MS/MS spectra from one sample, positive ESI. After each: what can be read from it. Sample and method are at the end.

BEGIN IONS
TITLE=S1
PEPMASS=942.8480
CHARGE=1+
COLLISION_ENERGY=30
102.1277 91
204.2315 83
317.7758 93
472.3399 100 C29H46NO4+
END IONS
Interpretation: The ion is C60H112NO6+. Class: Glycerolipids. Retention time: 20.9 min.

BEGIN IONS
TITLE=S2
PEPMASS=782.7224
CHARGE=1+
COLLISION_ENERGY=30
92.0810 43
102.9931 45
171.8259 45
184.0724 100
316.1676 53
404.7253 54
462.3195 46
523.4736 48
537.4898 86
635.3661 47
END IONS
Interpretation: [M+NH4]+ of TG 45:0, C48H92O6 (rule-based lipid annotation). Only the total of carbons and double bonds is known. Retention time: 20.9 min.

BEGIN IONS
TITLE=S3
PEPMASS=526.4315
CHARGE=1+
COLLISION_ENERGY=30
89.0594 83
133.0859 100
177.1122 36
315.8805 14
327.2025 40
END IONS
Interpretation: Ion C27H60NO8+, likely [M+NH4]+ of C27H56O8; structure open. Class: Organooxygen compounds. Retention time: 20.9 min.
Candidates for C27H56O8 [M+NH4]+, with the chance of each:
  CCCCCCCCCCCCCOCCOCCOCCOCCOCCOCCOCCO, p=0.19
  CCCCCCCCCCCC(C)OCCOCCOCCOCCOCCOCCOCCO (in silico), p=0.10
  other, p=0.71

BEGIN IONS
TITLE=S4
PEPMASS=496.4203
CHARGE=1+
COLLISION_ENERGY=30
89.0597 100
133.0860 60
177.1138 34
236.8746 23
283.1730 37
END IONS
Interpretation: The ion is C26H58NO7+. Class: Organooxygen compounds. Retention time: 20.9 min.

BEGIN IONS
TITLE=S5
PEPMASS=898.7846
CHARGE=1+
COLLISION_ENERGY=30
95.0853 49 C7H11+
97.1009 19 C7H13+
107.0853 26 C8H11+
109.1009 30 C8H13+
121.1009 43 C9H13+
123.1166 15 C9H15+
135.1166 32 C10H15+
149.1323 19 C11H17+
163.1480 27 C12H19+
243.2105 18 C18H27+
325.2735 24 C20H37O3+
353.3048 20 C22H41O3+
575.5029 30 C37H67O4+
577.5184 20 C37H69O4+
579.5341 14 C37H71O4+
585.4875 58 C38H65O4+
603.5345 87 C39H71O4+
613.5187 100 C40H69O4+
END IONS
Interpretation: triacylglycerol; TG 54:5; C57H100O6; [M+NH4]+. Sum composition; the individual chains are not resolved. Retention time: 20.9 min.

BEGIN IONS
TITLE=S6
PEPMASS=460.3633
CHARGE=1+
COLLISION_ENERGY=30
88.1118 87
102.1277 75
111.0350 45
119.0856 98 C9H11+
159.0653 100 C7H11O4+
372.1081 47
383.3187 69
403.3098 44
END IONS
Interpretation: The ion is C25H50NO6+. Retention time: 20.9 min.

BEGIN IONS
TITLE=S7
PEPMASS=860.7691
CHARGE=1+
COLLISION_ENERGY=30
95.0853 14 C7H11+
97.1009 7 C7H13+
109.1009 8 C8H13+
121.1008 9 C9H13+
123.1166 5 C9H15+
135.1166 10 C10H15+
149.1323 6 C11H17+
233.2262 5 C17H29+
251.2365 6 C17H31O+
325.2733 5 C20H37O3+
547.4727 4
563.5024 11 C36H67O4+
575.5029 100 C37H67O4+
576.5058 7
587.5029 9 C38H67O4+
END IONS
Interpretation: Level 3: TG 51:3 | C54H98O6 | [M+NH4]+. Only the total of carbons and double bonds is known. Retention time: 20.9 min.

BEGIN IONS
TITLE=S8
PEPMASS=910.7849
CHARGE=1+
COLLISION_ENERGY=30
95.0853 32 C7H11+
105.0700 15 C8H9+
107.0859 15 C8H11+
109.1009 19 C8H13+
117.0696 14 C9H9+
119.0853 15 C9H11+
121.1011 21 C9H13+
131.0854 28 C10H11+
135.1165 15 C10H15+
145.1008 21 C11H13+
159.1162 16 C12H15+
201.1636 40 C15H21+
267.2083 14
325.2747 19
341.3046 19 C21H41O3+
591.5350 100 C38H71O4+
609.4882 18 C40H65O4+
625.5176 19 C41H69O4+
END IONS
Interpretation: Ion C58H104NO6+, likely [M+NH4]+ of C58H100O6; structure open. Class: Glycerolipids. Retention time: 20.9 min.

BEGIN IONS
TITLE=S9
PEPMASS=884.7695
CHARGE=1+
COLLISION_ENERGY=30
95.0852 100 C7H11+
97.1009 61 C7H13+
109.1013 81 C8H13+
121.1008 52 C9H13+
135.1165 43 C10H15+
250.2534 52
339.2897 39
601.5203 38
602.5282 49
631.7072 42
END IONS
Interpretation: Ion C56H102NO6+, likely [M+NH4]+ of C56H98O6; structure open. Class: Glycerolipids. Retention time: 21.0 min.

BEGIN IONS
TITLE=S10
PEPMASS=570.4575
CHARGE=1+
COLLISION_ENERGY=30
71.0858 18 C5H11+
89.0596 100 C4H9O2+
133.0858 97 C6H13O3+
177.1111 38 C8H17O4+
310.8161 19
371.2278 23 C16H35O9+
520.7708 15
END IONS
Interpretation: Ion C29H64NO9+, likely [M+NH4]+ of C29H60O9; structure open. Class: Organooxygen compounds. Retention time: 21.0 min.
Candidates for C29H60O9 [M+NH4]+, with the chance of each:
  CCCCCCCCCCCC(C)OCCOCCOCCOCCOCCOCCOCCOCCO, p=0.26
  CCCCCCCCCCCCCOCCOCCOCCOCCOCCOCCOCCOCCO, p=0.14
  CCCCCCCCCCC(CC)OCCOCCOCCOCCOCCOCCOCCOCCO (in silico), p=0.04
  CCCCCCC(CCCCCC)OCCOCCOCCOCCOCCOCCOCCOCCO (in silico), p=0.03
  other, p=0.53

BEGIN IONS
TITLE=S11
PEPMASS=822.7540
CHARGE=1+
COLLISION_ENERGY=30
95.0853 35 C7H11+
97.1009 19 C7H13+
109.1009 25 C8H13+
111.1166 11 C8H15+
123.1165 16 C9H15+
137.1321 10 C10H17+
211.2055 8 C14H27O+
239.2365 8 C16H31O+
509.4553 17 C32H61O4+
523.4711 19 C33H63O4+
535.4714 32 C34H63O4+
537.4875 100 C34H65O4+
538.4901 9
549.4874 96 C35H65O4+
550.4901 8
563.5029 86 C36H67O4+
564.5068 8
577.5184 63 C37H69O4+
END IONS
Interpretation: Lipid: TG 48:1 (C51H96O6, [M+NH4]+). Only the total of carbons and double bonds is known. Retention time: 21.0 min.

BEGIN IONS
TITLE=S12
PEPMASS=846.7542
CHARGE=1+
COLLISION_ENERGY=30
95.0856 40 C7H11+
97.1010 17 C7H13+
109.1013 26 C8H13+
121.1011 33 C9H13+
547.4705 25 C35H63O4+
549.4928 18
561.4868 100 C36H65O4+
563.5065 16
564.5079 30
575.5069 59
596.0197 17
603.5370 22
604.5425 18 C39H72O4+•
END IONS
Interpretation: Ion C53H100NO6+, likely [M+NH4]+ of C53H96O6; structure open. Class: Glycerolipids. Retention time: 21.0 min.

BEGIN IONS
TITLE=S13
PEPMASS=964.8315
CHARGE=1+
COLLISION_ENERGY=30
107.0856 31 C8H11+
109.1010 39 C8H13+
121.1011 27 C9H13+
123.1175 22 C9H15+
135.1167 36 C10H15+
173.1334 19
225.0579 19
231.1184 18
485.3154 21
639.5363 39
641.5560 100
643.5671 60 C45H73NO+•
651.5397 98
715.7128 22
END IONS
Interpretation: The ion is C62H110NO6+. Class: Glycerolipids. Retention time: 21.0 min.

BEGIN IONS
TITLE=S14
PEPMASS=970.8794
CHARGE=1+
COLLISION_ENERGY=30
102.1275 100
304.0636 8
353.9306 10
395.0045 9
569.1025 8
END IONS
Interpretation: The ion is C62H116NO6+. Class: Glycerolipids. Retention time: 21.0 min.

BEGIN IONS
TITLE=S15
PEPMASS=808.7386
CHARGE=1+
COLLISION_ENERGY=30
184.0741 100
335.2007 38
523.4722 58 C33H63O4+
549.4882 65 C35H65O4+
563.5098 38
END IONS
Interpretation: Lipid: TG 47:1 (C50H94O6, [M+NH4]+). Only the total of carbons and double bonds is known. Retention time: 21.0 min.

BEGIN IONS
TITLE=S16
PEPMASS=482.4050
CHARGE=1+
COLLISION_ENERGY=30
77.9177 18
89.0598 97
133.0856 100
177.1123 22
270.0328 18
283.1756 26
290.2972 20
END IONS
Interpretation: Ion C25H56NO7+, likely [M+NH4]+ of C25H52O7; structure open. Class: Organooxygen compounds. Retention time: 21.0 min.
Candidates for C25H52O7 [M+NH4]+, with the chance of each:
  CCCCCCCCCCCCCOCCOCCOCCOCCOCCOCCO, p=0.28
  CCCCCCCCCCCC(C)OCCOCCOCCOCCOCCOCCO (in silico), p=0.06
  other, p=0.66

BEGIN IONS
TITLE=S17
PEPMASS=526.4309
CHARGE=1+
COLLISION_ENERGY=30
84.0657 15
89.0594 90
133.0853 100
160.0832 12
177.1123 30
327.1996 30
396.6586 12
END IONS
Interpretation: Ion C27H60NO8+, likely [M+NH4]+ of C27H56O8; structure open. Class: Organooxygen compounds. Retention time: 21.0 min.
Candidates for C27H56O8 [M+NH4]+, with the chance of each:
  CCCCCCCCCCCCCOCCOCCOCCOCCOCCOCCOCCO, p=0.19
  CCCCCCCCCCCC(C)OCCOCCOCCOCCOCCOCCOCCO (in silico), p=0.10
  other, p=0.71

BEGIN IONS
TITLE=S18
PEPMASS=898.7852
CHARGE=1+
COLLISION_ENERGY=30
95.0853 49 C7H11+
109.1014 26 C8H13+
119.0854 20 C9H11+
121.1016 20 C9H13+
123.1166 26 C9H15+
131.0860 27 C10H11+
132.0898 18
133.1017 21 C10H13+
145.1012 26 C11H13+
175.1479 17 C13H19+
201.1644 42
267.2099 18 C20H27+
313.2729 17 C19H37O3+
396.7725 15
579.5317 100 C37H71O4+
613.5234 26
625.5131 23
END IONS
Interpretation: Tentative composition C57H104NO6+. Retention time: 21.0 min.

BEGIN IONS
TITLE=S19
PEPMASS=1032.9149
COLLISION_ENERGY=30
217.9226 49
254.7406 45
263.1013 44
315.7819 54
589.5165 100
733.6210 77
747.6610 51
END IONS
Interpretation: Unknown. Retention time: 21.0 min.

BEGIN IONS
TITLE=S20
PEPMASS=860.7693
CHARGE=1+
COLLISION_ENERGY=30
95.0853 11 C7H11+
97.1009 6 C7H13+
109.1009 7 C8H13+
121.1008 9 C9H13+
135.1166 9 C10H15+
149.1324 5 C11H17+
233.2259 6 C17H29+
251.2366 6 C17H31O+
325.2736 4 C20H37O3+
575.5029 100 C37H67O4+
576.5062 9
END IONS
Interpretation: triacylglycerol; TG 51:3; C54H98O6; [M+NH4]+. Retention time: 21.0 min.

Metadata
Organism or sample type: Caenorhabditis elegans
MS platform: Thermo Orbitrap ID-X Tribrid
Medium: NGM plates with OP50, 51 mM NaCl
Method: positive mode lipidomics, C18
Time: day 1 adult
Material: whole worms (day 1 adults)
Genotype: wild type
Run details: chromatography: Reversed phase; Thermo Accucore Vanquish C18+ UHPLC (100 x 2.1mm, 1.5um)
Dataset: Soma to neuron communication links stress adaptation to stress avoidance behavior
